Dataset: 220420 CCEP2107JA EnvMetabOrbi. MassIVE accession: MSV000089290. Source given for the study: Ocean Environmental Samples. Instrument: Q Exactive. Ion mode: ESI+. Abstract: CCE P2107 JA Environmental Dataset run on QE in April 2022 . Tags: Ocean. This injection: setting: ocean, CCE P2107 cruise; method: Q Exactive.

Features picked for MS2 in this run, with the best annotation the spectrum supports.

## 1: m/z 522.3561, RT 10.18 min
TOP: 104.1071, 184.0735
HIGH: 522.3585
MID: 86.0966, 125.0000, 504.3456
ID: LPC 18:1, C26H52NO7P, [M+H]+; lysophosphatidylcholine by its class-specific fragments.
Annotated peaks: 522.3585 C26H53NO7P+ (precursor); 504.3456 C26H51NO6P+; 184.0735 C5H15NO4P+; 125.0000 C2H6O4P+; 104.1071 C5H14NO+; 86.0966 C5H12N+

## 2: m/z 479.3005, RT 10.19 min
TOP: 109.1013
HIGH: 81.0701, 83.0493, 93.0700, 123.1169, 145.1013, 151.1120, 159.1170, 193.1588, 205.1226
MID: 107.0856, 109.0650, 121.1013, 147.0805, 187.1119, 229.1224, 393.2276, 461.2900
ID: The ion is C27H43O7+. Estimated probability 1.00.
Annotated peaks: 461.2900 C27H41O6+; 393.2276 C22H33O6+; 229.1224 C15H17O2+; 205.1226 C13H17O2+; 193.1588 C13H21O+; 187.1119 C13H15O+; 159.1170 C12H15+; 151.1120 C10H15O+; 147.0805 C10H11O+; 145.1013 C11H13+; 123.1169 C9H15+; 121.1013 C9H13+; 109.1013 C8H13+; 109.0650 C7H9O+; 107.0856 C8H11+; 93.0700 C7H9+; 83.0493 C5H7O+; 81.0701 C6H9+

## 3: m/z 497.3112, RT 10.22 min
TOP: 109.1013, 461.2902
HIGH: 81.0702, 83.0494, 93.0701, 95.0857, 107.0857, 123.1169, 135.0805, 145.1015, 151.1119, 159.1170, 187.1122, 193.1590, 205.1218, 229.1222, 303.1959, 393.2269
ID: The ion is C27H45O8+. Estimated probability 0.98.
Annotated peaks: 461.2902 C27H41O6+; 393.2269 C22H33O6+; 303.1959 C19H27O3+; 229.1222 C15H17O2+; 205.1218 C13H17O2+; 193.1590 C13H21O+; 187.1122 C13H15O+; 159.1170 C12H15+; 151.1119 C10H15O+; 145.1015 C11H13+; 135.0805 C9H11O+; 123.1169 C9H15+; 109.1013 C8H13+; 107.0857 C8H11+; 95.0857 C7H11+; 93.0701 C7H9+; 83.0494 C5H7O+; 81.0702 C6H9+

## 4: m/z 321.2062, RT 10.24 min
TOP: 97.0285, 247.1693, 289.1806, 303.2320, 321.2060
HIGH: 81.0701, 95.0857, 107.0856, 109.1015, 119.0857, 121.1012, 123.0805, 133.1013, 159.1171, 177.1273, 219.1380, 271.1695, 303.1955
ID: The ion is C19H29O4+. Estimated probability 1.00.
Annotated peaks: 321.2060 C19H29O4+ (precursor); 303.1955 C19H27O3+; 289.1806 C18H25O3+; 271.1695 C18H23O2+; 247.1693 C16H23O2+; 219.1380 C14H19O2+; 177.1273 C12H17O+; 159.1171 C12H15+; 133.1013 C10H13+; 123.0805 C8H11O+; 121.1012 C9H13+; 119.0857 C9H11+; 109.1015 C8H13+; 107.0856 C8H11+; 97.0285 C5H5O2+; 95.0857 C7H11+; 81.0701 C6H9+

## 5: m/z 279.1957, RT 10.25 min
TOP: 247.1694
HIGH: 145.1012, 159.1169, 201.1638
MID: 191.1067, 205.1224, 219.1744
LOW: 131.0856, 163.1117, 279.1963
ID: The ion is C17H27O3+. Estimated probability 1.00.
Annotated peaks: 279.1963 C17H27O3+ (precursor); 247.1694 C16H23O2+; 219.1744 C15H23O+; 205.1224 C13H17O2+; 201.1638 C15H21+; 191.1067 C12H15O2+; 159.1169 C12H15+; 145.1012 C11H13+

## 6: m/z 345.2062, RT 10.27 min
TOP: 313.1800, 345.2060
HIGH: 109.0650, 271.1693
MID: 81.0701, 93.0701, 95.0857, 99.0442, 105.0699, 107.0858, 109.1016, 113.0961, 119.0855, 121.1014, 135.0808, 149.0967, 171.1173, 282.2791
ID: The ion is C21H29O4+. Estimated probability 1.00.
Annotated peaks: 345.2060 C21H29O4+ (precursor); 313.1800 C20H25O3+; 271.1693 C18H23O2+; 171.1173 C13H15+; 149.0967 C10H13O+; 135.0808 C9H11O+; 121.1014 C9H13+; 119.0855 C9H11+; 113.0961 C7H13O+; 109.1016 C8H13+; 109.0650 C7H9O+; 107.0858 C8H11+; 105.0699 C8H9+; 99.0442 C5H7O2+; 95.0857 C7H11+; 93.0701 C7H9+; 81.0701 C6H9+

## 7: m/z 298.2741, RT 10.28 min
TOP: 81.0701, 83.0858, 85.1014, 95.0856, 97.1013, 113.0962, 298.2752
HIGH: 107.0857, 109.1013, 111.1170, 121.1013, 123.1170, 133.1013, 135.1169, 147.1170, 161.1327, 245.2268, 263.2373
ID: The ion is C18H36NO2+. Estimated probability 1.00.
Annotated peaks: 298.2752 C18H36NO2+ (precursor); 263.2373 C18H31O+; 245.2268 C18H29+; 161.1327 C12H17+; 147.1170 C11H15+; 135.1169 C10H15+; 133.1013 C10H13+; 123.1170 C9H15+; 121.1013 C9H13+; 113.0962 C7H13O+; 111.1170 C8H15+; 109.1013 C8H13+; 107.0857 C8H11+; 97.1013 C7H13+; 95.0856 C7H11+; 85.1014 C6H13+; 83.0858 C6H11+; 81.0701 C6H9+

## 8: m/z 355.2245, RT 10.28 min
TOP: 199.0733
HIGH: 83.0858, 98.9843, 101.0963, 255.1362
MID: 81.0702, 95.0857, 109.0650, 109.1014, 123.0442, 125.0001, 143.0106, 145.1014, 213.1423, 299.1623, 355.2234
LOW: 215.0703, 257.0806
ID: Likely formula C16H35O6P ([M+H]+, ion C16H36O6P+). Estimated probability 0.95.
Annotated peaks: 355.2234 C16H36O6P+ (precursor); 299.1623 C12H28O6P+; 255.1362 C10H24O5P+; 199.0733 C6H16O5P+; 145.1014 C11H13+; 143.0106 C2H8O5P+; 125.0001 C2H6O4P+; 123.0442 C7H7O2+; 109.1014 C8H13+; 109.0650 C7H9O+; 101.0963 C6H13O+; 98.9843 H4O4P+; 95.0857 C7H11+; 83.0858 C6H11+; 81.0702 C6H9+
Chance of each structure for C16H35O6P [M+H]+: 0.22 CCCCOCCOP(=O)(OCCCC)OCCOCCCC (in silico); 0.78 other
